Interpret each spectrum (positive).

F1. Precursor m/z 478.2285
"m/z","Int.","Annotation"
"70.066","29",""
"72.081","8",""
"79.055","23","C6H7+"
"81.034","10","C5H5O+"
"81.071","7","C6H9+"
"85.029","57","C4H5O2+"
"86.097","12",""
"87.008","21","C3H3O3+"
"93.070","23","C7H9+"
"97.029","20","C5H5O2+"
"99.045","12","C5H7O2+"
"105.019","50","C3H5O4+"
"107.050","9","C7H7O+"
"107.086","14","C8H11+"
"109.029","22","C6H5O2+"
"120.081","10",""
"125.060","14","C7H9O2+"
"127.039","50","C6H7O3+"
"133.101","10","C10H13+"
"135.117","100","C10H15+"
"136.076","9",""
"139.076","11","C8H11O2+"
"145.050","16","C6H9O4+"
"149.132","8","C11H17+"
"151.050","10",""
"152.054","7",""
"159.028","11","C6H7O5+"
"177.127","17","C12H17O+"
"195.138","84","C12H19O2+"
"197.056","7",""
"213.040","7","C9H9O6+"
"231.050","16","C9H11O7+"
"303.097","10",""
"304.100","18",""
"380.131","16","C15H24O11+•"
"434.209","14",""
Call: The ion is C21H36NO11+. tR 592 s.

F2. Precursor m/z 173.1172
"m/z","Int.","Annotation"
"70.066","2",""
"71.050","3",""
"79.055","2",""
"81.071","14","C6H9+ (loss of C3H8O3)"
"83.086","10","C6H11+ (loss of C3H6O3)"
"85.065","4",""
"86.097","4",""
"90.904","2",""
"91.055","6","C7H7+ (loss of C2H10O3)"
"93.070","4",""
"95.050","1",""
"95.086","7","C7H11+ (loss of C2H6O3)"
"105.070","2",""
"107.086","3",""
"109.102","100","C8H13+ (loss of CH2O2 + H2O)"
"111.081","4",""
"117.070","2",""
"119.086","7","C9H11+ (loss of 3 H2O)"
"122.020","3",""
"131.086","8",""
"131.930","1",""
"137.096","3",""
"143.086","1",""
"145.101","5",""
"148.977","1",""
"149.940","5",""
"149.979","1",""
"150.014","3",""
"155.107","3",""
"158.109","2",""
"173.117","8","C9H17O3+ precursor"
Call: The ion is C9H17O3+. tR 593 s.

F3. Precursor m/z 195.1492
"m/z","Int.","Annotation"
"80.050","2",""
"81.070","2",""
"93.070","2",""
"94.066","1",""
"95.061","1",""
"95.086","1",""
"107.086","1",""
"108.069","1",""
"109.076","6","C6H9N2+ (loss of C5H10O)"
"121.076","16","C7H9N2+ (loss of C4H10O)"
"121.101","1",""
"122.084","1",""
"135.092","2",""
"135.117","2",""
"138.079","1",""
"139.087","100","C7H11N2O+ (loss of C4H8)"
"177.139","25","C11H17N2+ (loss of H2O)"
"195.149","62","C11H19N2O+ precursor"
Call: The ion is C11H19N2O+. Class: Diazines. tR 598 s.

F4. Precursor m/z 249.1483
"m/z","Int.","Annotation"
"79.055","3","C6H7+"
"81.070","3","C6H9+"
"83.050","10","C5H7O+"
"83.086","4","C6H11+"
"91.055","5","C7H7+"
"93.070","7","C7H9+"
"95.086","5","C7H11+"
"97.065","8","C6H9O+"
"97.102","4","C7H13+"
"105.070","8","C8H9+"
"107.086","5","C8H11+"
"111.044","5","C6H7O2+"
"119.086","10","C9H11+"
"121.101","5","C9H13+"
"131.086","3","C10H11+"
"133.065","3","C9H9O+"
"133.101","5","C10H13+"
"137.060","3","C8H9O2+"
"139.112","20","C9H15O+"
"143.086","6","C11H11+"
"145.101","7","C11H13+"
"147.080","6","C10H11O+"
"157.101","3","C12H13+ (loss of C3H8O3)"
"161.096","5","C11H13O+ (loss of C4H8O2)"
"161.132","3","C12H17+ (loss of C3H4O3)"
"163.112","8","C11H15O+ (loss of C4H6O2)"
"171.080","3","C12H11O+ (loss of C3H10O2)"
"173.096","3","C12H13O+ (loss of C3H8O2)"
"175.148","5","C13H19+ (loss of C2H2O3)"
"185.132","9","C14H17+ (loss of CH2O2 + H2O)"
"189.091","3","C12H13O2+ (loss of C3H8O)"
"189.127","4","C13H17O+ (loss of C2H4O2)"
"203.143","11","C14H19O+ (loss of CH2O2)"
"213.127","6","C15H17O+ (loss of 2 H2O)"
"231.138","21","C15H19O2+ (loss of H2O)"
"249.148","100","C15H21O3+ precursor"
Call: C15H21O3+; most likely C15H20O3 as [M+H]+. No structure assigned. tR 598 s.

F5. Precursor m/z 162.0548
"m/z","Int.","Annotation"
"70.942","1",""
"79.055","33","C6H7+ (loss of C3HNO2)"
"81.034","1",""
"84.045","5",""
"91.055","5","C7H7+ (loss of C2HNO2)"
"92.058","3",""
"93.070","5",""
"95.050","11","C6H7O+ (loss of C3HNO)"
"96.045","2","C5H6NO+ (loss of C4H2O)"
"98.060","4",""
"102.055","2",""
"105.070","5",""
"106.065","17","C7H8N+ (loss of C2O2)"
"106.074","7",""
"111.968","4",""
"116.033","3",""
"116.049","1","C8H6N+ (loss of CH2O2)"
"116.071","8",""
"116.973","2",""
"117.980","2",""
"118.065","4","C8H8N+ (loss of CO2)"
"119.018","2",""
"119.086","3",""
"120.081","2",""
"120.089","5",""
"121.065","2",""
"126.056","1",""
"129.979","2",""
"132.967","1",""
"133.052","2",""
"133.102","1",""
"134.060","28","C8H8NO+ (loss of CO)"
"134.105","4",""
"144.045","1","C9H6NO+ (loss of H2O)"
"144.065","6",""
"162.055","100","C9H8NO2+ precursor"
Call: The ion is C9H8NO2+. tR 615 s.

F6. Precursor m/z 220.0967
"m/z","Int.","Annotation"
"72.045","4","C3H6NO+"
"79.055","8","C6H7+"
"91.055","11","C7H7+"
"96.045","1",""
"103.055","13","C8H7+"
"105.070","67","C8H9+"
"107.050","14","C7H7O+"
"117.070","2",""
"118.065","2",""
"120.081","13","C8H10N+"
"128.062","1",""
"129.070","16","C10H9+ (loss of C2H5NO3)"
"130.065","16","C9H8N+ (loss of C3H6O3)"
"131.049","7","C9H7O+ (loss of C3H7NO2)"
"131.085","1",""
"144.081","5","C10H10N+ (loss of C2H4O3)"
"145.065","2",""
"146.096","19","C10H12N+ (loss of C2H2O3)"
"156.081","21","C11H10N+ (loss of CH2O2 + H2O)"
"157.065","3",""
"160.120","1",""
"172.076","1",""
"174.091","100","C11H12NO+ (loss of CH2O2)"
"176.071","3",""
"192.102","2",""
"202.167","2",""
"220.097","72","C12H14NO3+ precursor"
Call: The ion is C12H14NO3+. Class: Carboxylic acids and derivatives. tR 618 s.

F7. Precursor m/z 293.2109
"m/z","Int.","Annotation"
"71.086","16","C5H11+"
"79.055","14","C6H7+"
"81.034","10","C5H5O+"
"81.070","21","C6H9+"
"91.055","18","C7H7+"
"93.070","24","C7H9+"
"95.050","33","C6H7O+"
"95.086","33","C7H11+"
"99.081","16","C6H11O+"
"105.070","16","C8H9+"
"107.086","15","C8H11+"
"109.065","7","C7H9O+"
"109.102","21","C8H13+"
"117.070","9","C9H9+"
"119.086","21","C9H11+"
"121.101","15","C9H13+"
"131.086","13","C10H11+"
"133.101","24","C10H13+"
"135.117","7","C10H15+"
"137.096","11","C9H13O+"
"141.091","7","C8H13O2+"
"145.101","17","C11H13+"
"147.117","9","C11H15+"
"149.096","12","C10H13O+"
"151.112","89","C10H15O+"
"159.117","17","C12H15+"
"161.096","10","C11H13O+"
"163.112","11","C11H15O+"
"165.127","10","C11H17O+"
"177.127","20","C12H17O+"
"229.195","10","C17H25+ (loss of CH2O2 + H2O)"
"239.179","8","C18H23+ (loss of 3 H2O)"
"247.206","9","C17H27O+ (loss of CH2O2)"
"257.190","18","C18H25O+ (loss of 2 H2O)"
"275.201","58","C18H27O2+ (loss of H2O)"
"293.211","100","C18H29O3+ precursor"
Call: The ion is C18H29O3+. tR 618 s.

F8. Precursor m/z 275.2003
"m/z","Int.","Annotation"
"79.055","11","C6H7+"
"81.070","13","C6H9+"
"83.086","4",""
"86.097","4",""
"91.055","23","C7H7+"
"93.070","14","C7H9+"
"95.050","4","C6H7O+"
"95.086","11","C7H11+"
"105.070","32","C8H9+"
"107.050","5","C7H7O+"
"107.086","12","C8H11+"
"109.101","6","C8H13+"
"117.070","7","C9H9+"
"119.086","26","C9H11+"
"121.065","6","C8H9O+"
"121.101","7","C9H13+"
"131.086","12","C10H11+"
"133.101","23","C10H13+"
"135.117","4","C10H15+"
"143.086","4","C11H11+"
"145.101","14","C11H13+"
"147.117","22","C11H15+"
"149.096","10","C10H13O+"
"157.101","4","C12H13+"
"159.117","11","C12H15+"
"161.096","4","C11H13O+"
"161.133","8","C12H17+"
"163.112","7","C11H15O+"
"169.101","4",""
"173.132","8","C13H17+"
"175.112","5",""
"183.117","4",""
"185.133","4",""
"239.179","7","C18H23+ (loss of 2 H2O)"
"257.190","16","C18H25O+ (loss of H2O)"
"275.201","100","C18H27O2+ precursor"
Call: Putatively FA 18:4+1O (C18H28O3, [M+H-H2O]+): CCC=CCC1C(=O)C=CC1CCCCCCCC(=O)O Ambiguous: FA 18:4;O fits too. Compound class: Lipids and lipid-like molecules / Fatty Acyls. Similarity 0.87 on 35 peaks. tR 652 s.

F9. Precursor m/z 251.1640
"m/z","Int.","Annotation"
"79.055","3","C6H7+"
"81.034","5","C5H5O+"
"81.070","13","C6H9+"
"83.086","3","C6H11+"
"93.070","7","C7H9+"
"95.086","17","C7H11+"
"105.070","4","C8H9+"
"107.086","14","C8H11+"
"109.065","3","C7H9O+"
"109.101","6","C8H13+"
"119.086","3","C9H11+"
"121.065","6","C8H9O+"
"121.101","17","C9H13+"
"123.081","2","C8H11O+"
"123.117","9","C9H15+"
"131.086","4","C10H11+"
"133.101","2","C10H13+"
"135.080","3","C9H11O+"
"135.117","6","C10H15+"
"137.060","5","C8H9O2+"
"137.132","6","C10H17+"
"145.101","4","C11H13+"
"147.117","3","C11H15+"
"149.060","3","C9H9O2+"
"149.096","3","C10H13O+"
"155.070","10","C8H11O3+ (loss of C7H12)"
"161.132","9","C12H17+ (loss of C3H6O3)"
"163.075","3","C10H11O2+ (loss of C5H12O)"
"163.148","17","C12H19+ (loss of C3H4O3)"
"177.091","3","C11H13O2+ (loss of C4H10O)"
"177.164","44","C13H21+ (loss of C2H2O3)"
"187.148","5","C14H19+ (loss of CH2O2 + H2O)"
"191.143","6","C13H19O+ (loss of C2H4O2)"
"205.159","5","C14H21O+ (loss of CH2O2)"
"233.153","7","C15H21O2+ (loss of H2O)"
"251.164","100","C15H23O3+ precursor"
Call: C15H23O3+; most likely C15H22O3 as [M+H]+. No structure assigned. tR 654 s.

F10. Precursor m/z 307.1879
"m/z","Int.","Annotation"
"71.050","21","C4H7O+"
"79.055","39","C6H7+"
"81.070","67","C6H9+"
"83.086","28","C6H11+"
"91.055","40","C7H7+"
"93.070","63","C7H9+"
"95.050","21","C6H7O+"
"95.086","100","C7H11+"
"97.065","28","C6H9O+"
"97.102","23","C7H13+"
"99.081","38","C6H11O+"
"105.070","69","C8H9+"
"107.086","56","C8H11+"
"109.065","22","C7H9O+"
"109.102","61","C8H13+"
"119.086","66","C9H11+"
"121.102","62","C9H13+"
"123.081","42","C8H11O+"
"123.117","19","C9H15+"
"131.086","27","C10H11+"
"133.101","50","C10H13+"
"135.080","24","C9H11O+"
"135.117","24","C10H15+"
"137.096","27","C9H13O+"
"145.102","28","C11H13+"
"147.117","75","C11H15+"
"149.096","19","C10H13O+"
"151.112","23","C10H15O+"
"155.107","23","C9H15O2+"
"161.133","29","C12H17+"
"165.092","23","C10H13O2+"
"193.122","25","C12H17O2+"
"203.179","62","C15H23+"
"263.049","37",""
"273.185","29",""
"291.195","68",""
Call: The ion is C16H28NaO4+. Another ion of the same compound would help confirm this. tR 656 s.

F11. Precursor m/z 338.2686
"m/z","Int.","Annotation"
"70.066","2",""
"71.086","2",""
"72.045","2",""
"73.029","1",""
"79.055","2",""
"81.071","15","C6H9+"
"83.086","19","C6H11+"
"84.045","1",""
"84.081","1",""
"85.101","1",""
"93.071","3",""
"95.086","20","C7H11+"
"97.102","15","C7H13+"
"100.040","12","C4H6NO2+"
"100.076","2",""
"101.024","9","C4H5O3+"
"107.086","2",""
"109.102","11","C8H13+"
"111.117","7","C8H15+"
"118.050","11","C4H8NO3+"
"121.101","2",""
"123.117","5","C9H15+"
"125.133","4","C9H17+"
"135.117","2",""
"137.132","2",""
"138.055","2",""
"149.132","1",""
"150.077","1",""
"151.148","1",""
"221.226","9","C16H29+"
"238.253","100","C16H32N+"
"302.248","2",""
"303.304","2",""
"320.258","27","C20H34NO2+ (loss of H2O)"
"321.316","2",""
"338.269","53","C20H36NO3+ precursor"
Call: The ion is C20H36NO3+. tR 658 s.

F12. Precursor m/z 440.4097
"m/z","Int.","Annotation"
"71.086","2",""
"81.070","5","C6H9+"
"83.086","3","C6H11+"
"84.081","7","C5H10N+"
"85.065","9","C5H9O+"
"95.086","3","C7H11+"
"97.102","1",""
"102.092","26","C5H12NO+"
"109.101","1",""
"123.117","4","C9H15+"
"128.107","1",""
"184.170","1",""
"283.263","55","C18H35O2+"
"300.289","7","C18H38NO2+"
"340.321","54","C21H42NO2+"
"381.319","1",""
"384.348","1",""
"440.410","100","C27H54NO3+ precursor"
Call: C27H54NO3+; most likely C27H53NO3 as [M+H]+. No structure assigned. Class: Fatty Acyls. tR 667 s.
Chance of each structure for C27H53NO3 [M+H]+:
- CCCCCCCCCCCCCCCC(=O)OCCN1C(C)(C)CC(O)CC1(C)C (in silico): 20%
- other: 80%

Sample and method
Species: Streptomyces clavuligerus
MS platform: Q Exactive
This injection: genotype: nocE overexpression; extract: methanol
Dataset: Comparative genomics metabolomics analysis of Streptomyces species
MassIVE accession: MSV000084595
